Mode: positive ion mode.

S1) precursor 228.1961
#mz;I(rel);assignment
81.070;0.41;C6H9+ (loss of C7H17NO2)
83.086;0.40;C6H11+ (loss of C7H15NO2)
93.070;0.13;C7H9+ (loss of C6H17NO2)
95.086;1.00;C7H11+ (loss of C6H15NO2)
97.065;0.09;C6H9O+ (loss of C7H17NO)
97.101;0.28;C7H13+ (loss of C6H13NO2)
105.070;0.08;C8H9+ (loss of C5H17NO2)
107.085;0.08;C8H11+ (loss of C5H15NO2)
109.101;0.64;C8H13+ (loss of C5H13NO2)
111.080;0.11;C7H11O+ (loss of C6H15NO)
119.086;0.18;C9H11+ (loss of C4H15NO2)
121.101;0.08;
123.117;0.08;C9H15+ (loss of C4H11NO2)
133.101;0.25;C10H13+ (loss of C3H13NO2)
137.096;0.09;
147.117;0.11;C11H15+ (loss of C2H11NO2)
149.133;0.07;C11H17+ (loss of C2H9NO2)
151.148;0.13;C11H19+ (loss of C2H7NO2)
175.148;0.80;C13H19+ (loss of 2 H2O + NH3)
193.159;0.32;C13H21O+ (loss of H2O + NH3)
211.169;0.10;C13H23O2+ (loss of NH3)
228.196;0.14;C13H26NO2+ precursor
ID: The ion is C13H26NO2+. Likely class: Fatty Acyls. Retention 4.1 min.

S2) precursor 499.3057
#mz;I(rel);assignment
95.049;0.42;C6H7O+
97.065;0.43;C6H9O+
107.086;0.24;C8H11+
111.080;1.00;C7H11O+
113.060;0.38;C6H9O2+
123.080;0.40;C8H11O+
135.080;0.27;C9H11O+
139.075;0.36;C8H11O2+
145.101;0.27;C11H13+
147.117;0.22;C11H15+
159.117;0.31;C12H15+
161.096;0.34;C11H13O+
165.091;0.37;C10H13O2+
171.117;0.23;C13H15+
175.112;0.23;C12H15O+
183.117;0.23;C14H15+
187.112;0.25;C13H15O+
189.127;0.32;C13H17O+
369.206;0.36;C23H29O4+ (loss of C7H14O2)
387.217;0.25;C23H31O5+ (loss of C7H12O)
481.295;0.73;C30H41O5+ (loss of H2O)
499.305;0.24;C30H43O6+ precursor
ID: The ion is C30H43O6+. Likely class: Steroids and steroid derivatives. Retention 3.7 min.

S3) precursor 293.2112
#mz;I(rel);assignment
79.054;0.15;C6H7+
81.070;0.09;C6H9+
91.054;0.13;C7H7+
93.070;0.21;C7H9+
105.070;0.20;C8H9+ (loss of C10H20O3)
107.086;0.61;C8H11+ (loss of C10H18O3)
119.086;0.18;C9H11+ (loss of C9H18O3)
121.101;0.10;
125.096;0.09;C8H13O+ (loss of C10H16O2)
133.101;0.18;C10H13+ (loss of C8H16O3)
145.101;0.14;C11H13+ (loss of C7H16O3)
147.117;0.22;C11H15+ (loss of C7H14O3)
159.117;0.15;C12H15+ (loss of C6H14O3)
161.133;0.09;C12H17+ (loss of C6H12O3)
185.133;0.23;
203.143;0.15;C14H19O+ (loss of C4H10O2)
219.175;0.11;C15H23O+ (loss of C3H6O2)
221.154;0.21;C14H21O2+ (loss of C4H8O)
239.179;0.10;C18H23+ (loss of 3 H2O)
257.190;0.17;C18H25O+ (loss of 2 H2O)
275.200;1.00;C18H27O2+ (loss of H2O)
293.211;0.11;C18H29O3+ precursor
ID: The ion is C18H29O3+. Retention 4.0 min.

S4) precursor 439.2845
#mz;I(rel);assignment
93.070;0.30;C7H9+
95.049;0.55;C6H7O+
97.065;0.33;C6H9O+
105.070;0.32;C8H9+
107.086;0.27;C8H11+
111.080;0.34;C7H11O+
119.086;0.39;C9H11+
133.101;0.60;C10H13+
139.075;0.29;C8H11O2+
145.101;0.50;C11H13+
147.117;1.00;C11H15+
161.133;0.83;C12H17+
171.117;0.34;C13H15+
175.112;0.25;C12H15O+
189.127;0.58;C13H17O+
190.135;0.33;C13H18O+•
223.148;0.24;C17H19+
249.164;0.30;C19H21+ (loss of C9H18O4)
265.195;0.34;C20H25+ (loss of C8H14O4)
282.198;0.24;C20H26O+•
421.274;0.42;C28H37O3+ (loss of H2O)
439.284;0.56;C28H39O4+ precursor
ID: The ion is C28H39O4+. Likely class: Steroids and steroid derivatives. Retention 4.4 min.

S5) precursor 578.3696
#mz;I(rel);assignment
95.086;0.23;C7H11+
107.086;0.06;C8H11+
111.044;0.07;C6H7O2+
113.096;1.00;C7H13O+
121.101;0.06;
123.080;0.13;C8H11O+
141.091;0.08;C8H13O2+
145.101;0.06;C11H13+
147.117;0.08;C11H15+
149.096;0.11;C10H13O+
163.112;0.09;C11H15O+
167.107;0.21;C10H15O2+
175.112;0.06;C12H15O+
185.117;0.07;C10H17O3+
189.127;0.13;C13H17O+
199.148;0.06;C15H19+
241.159;0.07;
423.290;0.05;
447.290;0.07;C30H39O3+ (loss of C2H13NO5)
465.300;0.25;C30H41O4+ (loss of C2H11NO4)
483.311;0.54;C30H43O5+ (loss of C2H9NO3)
501.322;0.27;C30H45O6+ (loss of C2H7NO2)
ID: C32H48O8, [M+NH4]+: Dihydrocucurbitacin b or an isomer (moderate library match). CC(=O)OC(C)(C)CCC(=O)C(C)(O)C1C(O)CC2(C)C3CC=C4C(CC(O)C(=O)C4(C)C)C3(C)C(=O)CC12C. Class: Lipids and lipid-like molecules / Steroids and steroid derivatives. Retention 4.5 min.

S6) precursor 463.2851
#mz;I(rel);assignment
95.049;0.39;C6H7O+
105.070;0.21;C8H9+
107.085;0.21;C8H11+
119.086;0.25;C9H11+
133.101;0.38;C10H13+
135.080;0.17;C9H11O+
145.101;0.20;C11H13+
157.101;0.23;C12H13+
159.117;0.42;C12H15+
161.096;1.00;C11H13O+
171.117;0.24;C13H15+
175.112;0.16;C12H15O+
185.132;0.18;C14H17+
187.112;0.14;C13H15O+
187.148;0.15;C14H19+
189.128;0.17;C13H17O+
197.133;0.17;C15H17+
229.159;0.14;C16H21O+
231.101;0.46;C14H15O3+
421.273;0.16;C28H37O3+ (loss of C2H2O)
445.273;0.18;C30H37O3+ (loss of H2O)
463.284;0.76;C30H39O4+ precursor
ID: The ion is C30H39O4+. May be an in-source fragment. Retention 4.4 min.

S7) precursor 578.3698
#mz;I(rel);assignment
83.086;0.11;
95.049;0.23;C6H7O+
97.065;0.24;C6H9O+
109.101;0.13;C8H13+
111.081;0.41;C7H11O+
123.081;0.15;C8H11O+
137.096;0.24;C9H13O+
139.076;0.26;C8H11O2+
151.112;0.12;C10H15O+
159.117;0.16;C12H15+
161.096;0.16;C11H13O+
165.091;0.12;
171.117;0.15;C13H15+
173.133;0.13;C13H17+
177.128;0.12;
325.217;0.12;
385.239;0.14;
447.290;0.18;C30H39O3+ (loss of C2H13NO5)
453.298;0.15;
465.301;0.34;C30H41O4+ (loss of C2H11NO4)
483.311;1.00;C30H43O5+ (loss of C2H9NO3)
501.320;0.29;C30H45O6+ (loss of C2H7NO2)
ID: [M+NH4]+ of C32H48O8. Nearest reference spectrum Cucurbitacin q1, CC(=O)OC(C)(C)C=CC(=O)C(C)(O)C1C(O)CC2(C)C3CC=C4C(CC(O)C(O)C4(C)C)C3(C)C(=O)CC12C; the fit is partial, so an isomer is as likely. Class: Lipids and lipid-like molecules / Steroids and steroid derivatives. Retention 3.8 min.

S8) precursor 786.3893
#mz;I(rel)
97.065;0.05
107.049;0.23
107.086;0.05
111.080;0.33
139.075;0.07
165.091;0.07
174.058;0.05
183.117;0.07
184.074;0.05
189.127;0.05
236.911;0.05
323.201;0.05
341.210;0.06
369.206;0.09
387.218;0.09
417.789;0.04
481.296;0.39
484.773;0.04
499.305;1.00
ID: Not annotated. Retention 3.6 min.

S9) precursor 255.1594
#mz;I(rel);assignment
95.086;0.04;
109.101;0.14;C8H13+ (loss of C6H10O4)
111.080;0.02;
125.096;0.04;C8H13O+ (loss of C6H10O3)
135.081;0.04;
137.096;0.06;C9H13O+ (loss of C5H10O3)
139.075;0.10;C8H11O2+ (loss of C6H12O2)
149.133;0.11;C11H17+ (loss of C3H6O4)
151.148;0.10;C11H19+ (loss of C3H4O4)
153.091;0.02;
167.143;0.07;C11H19O+ (loss of C3H4O3)
175.148;0.02;
191.143;0.04;C13H19O+ (loss of CH2O2 + H2O)
193.159;0.03;
195.138;1.00;C12H19O2+ (loss of C2H4O2)
255.159;0.09;C14H23O4+ precursor
ID: Likely formula C14H22O4 ([M+H]+, ion C14H23O4+). Retention 4.2 min.

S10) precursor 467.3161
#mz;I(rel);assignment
81.070;0.18;C6H9+
95.049;0.06;C6H7O+
95.086;0.08;C7H11+
105.070;0.06;C8H9+
107.086;0.18;C8H11+
109.065;0.20;C7H9O+
109.101;1.00;C8H13+
121.101;0.07;
123.117;0.19;C9H15+
135.117;0.05;C10H15+
145.102;0.19;C11H13+
147.117;0.21;C11H15+
149.097;0.09;C10H13O+
151.112;0.49;C10H15O+
159.117;0.09;C12H15+
161.133;0.07;C12H17+
185.132;0.06;C14H17+
189.127;0.24;C13H17O+
283.169;0.08;C19H23O2+ (loss of C11H20O2)
431.292;0.05;
449.303;0.15;C30H41O3+ (loss of H2O)
467.320;0.38;C30H43O4+ precursor
ID: The ion is C30H43O4+. Retention 4.0 min.

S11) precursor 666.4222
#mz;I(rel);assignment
83.049;0.09;C5H7O+
83.086;0.13;C6H11+
107.086;0.12;C8H11+
109.101;0.31;C8H13+
121.101;0.09;
135.117;0.08;C10H15+
149.096;0.12;C10H13O+
159.117;0.14;C12H15+
177.127;0.10;C12H17O+
191.143;0.10;C13H19O+
195.138;0.10;C12H19O2+
215.143;0.09;C15H19O+
309.221;0.11;C22H29O+
327.232;1.00;C22H31O2+
339.233;0.18;C23H31O2+
351.234;0.21;C24H31O2+
369.243;0.98;C24H33O3+
387.253;0.13;C24H35O4+
439.321;0.28;C29H43O3+
451.321;0.23;
469.331;0.39;C30H45O4+ (loss of C6H15NO6)
487.343;0.12;C30H47O5+ (loss of C6H13NO5)
ID: Likely formula C36H56O10 ([M+NH4]+, ion C36H60NO10+). Retention 3.8 min.

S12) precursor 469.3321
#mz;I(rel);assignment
83.049;0.27;C5H7O+
107.086;0.35;C8H11+
109.101;1.00;C8H13+
121.101;0.25;
123.081;0.21;C8H11O+
133.101;0.26;C10H13+
147.117;0.19;C11H15+
149.096;0.17;C10H13O+
151.112;0.31;C10H15O+
159.117;0.33;C12H15+
161.133;0.16;C12H17+
171.117;0.17;C13H15+
173.133;0.23;C13H17+
191.144;0.27;C13H19O+
243.175;0.17;C17H23O+
327.232;0.99;C22H31O2+ (loss of C8H14O2)
339.233;0.28;C23H31O2+ (loss of C7H14O2)
369.243;0.31;C24H33O3+ (loss of C6H12O)
421.311;0.21;C29H41O2+ (loss of CH4O2)
439.324;0.35;
451.321;0.21;C30H43O3+ (loss of H2O)
469.332;0.59;C30H45O4+ precursor
ID: The ion is C30H45O4+. Retention 4.4 min.

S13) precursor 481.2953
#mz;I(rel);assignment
95.049;0.62;C6H7O+
97.065;0.25;C6H9O+
105.070;0.14;C8H9+
107.086;0.14;C8H11+
111.080;0.14;C7H11O+
119.085;0.10;C9H11+
123.080;0.26;C8H11O+
133.101;0.10;C10H13+
135.080;0.10;C9H11O+
137.096;0.10;C9H13O+
139.075;0.27;C8H11O2+
145.101;0.14;C11H13+
147.117;0.23;C11H15+
159.117;0.15;C12H15+
161.096;0.11;C11H13O+
165.091;0.13;C10H13O2+
171.117;0.14;C13H15+
175.112;0.11;C12H15O+
187.112;0.12;C13H15O+
189.127;0.25;C13H17O+
463.284;0.21;C30H39O4+ (loss of H2O)
481.295;1.00;C30H41O5+ precursor
ID: The ion is C30H41O5+. Likely class: Steroids and steroid derivatives. May be an in-source fragment. Retention 3.7 min.

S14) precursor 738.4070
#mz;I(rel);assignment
95.049;0.22;C6H7O+
97.065;0.16;C6H9O+
111.080;0.12;C7H11O+
123.080;0.06;C8H11O+
137.096;0.07;C9H13O+
139.075;0.06;C8H11O2+
147.117;0.07;C11H15+
151.112;0.06;C10H15O+
159.117;0.07;C12H15+
161.096;0.16;C11H13O+
161.133;0.06;C12H17+
171.117;0.07;C13H15+
175.112;0.08;C12H15O+
189.128;0.13;C13H17O+
231.102;0.06;C14H15O3+
241.159;0.07;C17H21O+
325.216;0.07;C22H29O2+
421.274;0.09;C28H37O3+
445.274;0.08;
463.285;0.40;
481.295;1.00;C30H41O5+
499.306;0.18;
ID: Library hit: Cucurbitacin B 2-O-beta-D-glucoside; C38H56O13; [M+NH4]+; CC(=O)OC(C)(C)C=CC(=O)C(C)(O)C1C(O)CC2(C)C3CC=C4C(CC(OC5OC(CO)C(O)C(O)C5O)C(=O)C4(C)C)C3(C)C(=O)CC12C. Stereochemistry is not determined. Compound class: Lipids and lipid-like molecules / Steroids and steroid derivatives. Retention 3.7 min.

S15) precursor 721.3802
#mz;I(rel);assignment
95.049;0.28;C6H7O+
97.065;0.24;C6H9O+
110.082;0.06;
111.081;0.08;
123.080;0.06;
133.103;0.07;
139.075;0.08;C8H11O2+
145.100;0.07;
151.112;0.07;C10H15O+
161.096;0.09;C11H13O+
189.128;0.07;
213.127;0.06;
291.031;0.06;
325.214;0.08;
332.300;0.06;
400.173;0.06;
445.272;0.09;
463.286;0.40;C30H39O4+
481.295;1.00;C30H41O5+
536.159;0.07;
539.242;0.06;
645.805;0.06;
ID: Formula C38H56O13, ion [M+H]+. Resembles Cucurbitacin B 2-O-beta-D-glucoside (CC(=O)OC(C)(C)C=CC(=O)C(C)(O)C1C(O)CC2(C)C3CC=C4C(CC(OC5OC(CO)C(O)C(O)C5O)C(=O)C4(C)C)C3(C)C(=O)CC12C) but not peak for peak; possibly an isomer. Compound class: Lipids and lipid-like molecules / Steroids and steroid derivatives. Retention 3.7 min.

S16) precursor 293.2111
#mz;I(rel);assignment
79.055;0.18;C6H7+
81.070;0.39;C6H9+
91.054;0.20;C7H7+
93.070;0.24;C7H9+
95.086;0.23;C7H11+ (loss of C11H18O3)
105.070;0.28;C8H9+ (loss of C10H20O3)
107.086;0.30;C8H11+ (loss of C10H18O3)
109.065;0.17;C7H9O+ (loss of C11H20O2)
119.086;0.23;C9H11+ (loss of C9H18O3)
121.101;0.17;
123.080;0.12;C8H11O+ (loss of C10H18O2)
131.085;0.17;C10H11+ (loss of C8H18O3)
133.101;0.24;C10H13+ (loss of C8H16O3)
145.101;0.14;C11H13+ (loss of C7H16O3)
147.117;0.20;C11H15+ (loss of C7H14O3)
149.096;0.13;C10H13O+ (loss of C8H16O2)
159.117;0.15;C12H15+ (loss of C6H14O3)
173.133;0.11;C13H17+ (loss of C5H12O3)
205.159;0.14;C14H21O+ (loss of C4H8O2)
257.190;0.12;C18H25O+ (loss of 2 H2O)
275.200;1.00;C18H27O2+ (loss of H2O)
293.210;0.21;C18H29O3+ precursor
ID: The ion is C18H29O3+. Likely class: Fatty Acyls. May be an in-source fragment. Retention 3.6 min.

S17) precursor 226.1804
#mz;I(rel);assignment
81.070;0.23;C6H9+ (loss of C7H15NO2)
83.086;0.21;C6H11+ (loss of C7H13NO2)
93.070;0.11;C7H9+ (loss of C6H15NO2)
95.086;0.20;C7H11+ (loss of C6H13NO2)
97.065;0.06;C6H9O+ (loss of C7H15NO)
97.101;0.15;C7H13+ (loss of C6H11NO2)
100.076;0.05;C5H10NO+ (loss of C8H14O)
107.086;0.18;C8H11+ (loss of C5H13NO2)
110.096;0.05;C7H12N+ (loss of C6H12O2)
111.080;0.06;C7H11O+ (loss of C6H13NO)
114.091;0.05;C6H12NO+ (loss of C7H12O)
121.101;0.16;
124.112;0.07;C8H14N+ (loss of C5H10O2)
138.128;0.05;C9H16N+ (loss of C4H8O2)
162.008;0.05;
163.148;0.34;C12H19+ (loss of CH5NO2)
173.133;0.08;C13H17+ (loss of 2 H2O + NH3)
180.175;0.75;C12H22N+ (loss of CH2O2)
181.159;0.13;C12H21O+ (loss of CH3NO)
198.185;0.09;
208.170;0.11;C13H22NO+ (loss of H2O)
226.180;1.00;C13H24NO2+ precursor
ID: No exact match. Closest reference: Brassylic acid, O=C(O)CCCCCCCCCCCC(=O)O ([M+H-H2O]+ 227.1642), shifted by -0.9840 (+HN -O). Ion formula C13H24NO2+. Likely change: O replaced by NH (such as acid to amide). The formula is firmer than the structure. Retention 3.7 min.

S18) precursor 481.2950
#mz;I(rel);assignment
95.049;0.68;C6H7O+
97.065;0.25;C6H9O+
105.070;0.16;C8H9+
107.085;0.16;C8H11+
111.080;0.15;C7H11O+
119.086;0.13;C9H11+
123.080;0.22;C8H11O+
133.101;0.12;C10H13+
135.080;0.10;C9H11O+
139.075;0.11;C8H11O2+
145.101;0.18;C11H13+
147.117;0.31;C11H15+
157.101;0.12;C12H13+
159.117;0.16;C12H15+
161.096;0.11;C11H13O+
161.133;0.13;C12H17+
171.117;0.18;C13H15+
175.112;0.13;C12H15O+
189.127;0.37;C13H17O+
421.274;0.14;C28H37O3+ (loss of C2H4O2)
463.284;0.25;C30H39O4+ (loss of H2O)
481.295;1.00;C30H41O5+ precursor
ID: The ion is C30H41O5+. Likely class: Steroids and steroid derivatives. May be an in-source fragment. Retention 4.4 min.

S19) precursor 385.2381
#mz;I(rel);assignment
95.086;0.21;C7H11+
99.080;0.25;C6H11O+
109.101;0.25;C8H13+
121.101;0.22;
135.080;0.31;C9H11O+
137.096;0.23;C9H13O+
145.101;0.35;C11H13+
147.117;0.41;C11H15+
157.101;0.19;C12H13+
159.117;0.26;C12H15+
171.117;0.24;C13H15+
187.112;0.33;C13H15O+ (loss of C11H18O3)
189.127;0.32;C13H17O+ (loss of C11H16O3)
223.148;0.33;C17H19+ (loss of C7H14O4)
249.164;0.21;C19H21+ (loss of C5H12O4)
307.205;0.37;C22H27O+ (loss of C2H6O3)
325.216;0.71;C22H29O2+ (loss of C2H4O2)
339.232;0.39;C23H31O2+ (loss of CH2O2)
343.228;0.25;C22H31O3+ (loss of C2H2O)
349.217;0.25;C24H29O2+ (loss of 2 H2O)
367.227;0.66;C24H31O3+ (loss of H2O)
385.238;1.00;C24H33O4+ precursor
ID: Tentative composition C24H33O4+. Retention 4.4 min.

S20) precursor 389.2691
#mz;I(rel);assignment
83.049;1.00;C5H7O+
95.086;0.11;C7H11+
107.086;0.13;C8H11+
119.086;0.11;C9H11+
121.101;0.11;
133.101;0.11;C10H13+
135.080;0.14;C9H11O+
135.117;0.12;C10H15+
137.096;0.21;C9H13O+
149.096;0.13;C10H13O+
159.117;0.17;C12H15+
161.096;0.41;C11H13O+
161.132;0.17;C12H17+
175.112;0.10;C12H15O+
177.128;0.18;C12H17O+
179.143;0.53;C12H19O+
217.159;0.11;C15H21O+ (loss of C9H16O3)
219.138;0.65;C14H19O2+ (loss of C10H18O2)
237.149;0.56;C14H21O3+ (loss of C10H16O)
335.237;0.10;C24H31O+ (loss of 3 H2O)
353.249;0.12;C24H33O2+ (loss of 2 H2O)
371.257;0.22;C24H35O3+ (loss of H2O)
ID: The ion is C24H37O4+. Retention 3.7 min.

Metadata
Organism: Cucumis melo
Acquired on: Q Exactive
Study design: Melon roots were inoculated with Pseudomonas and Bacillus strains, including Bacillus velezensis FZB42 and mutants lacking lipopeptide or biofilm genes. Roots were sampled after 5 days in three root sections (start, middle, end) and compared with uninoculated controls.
Material: root, middle section
Time: 5 days
Dataset: bacterized roots
Repository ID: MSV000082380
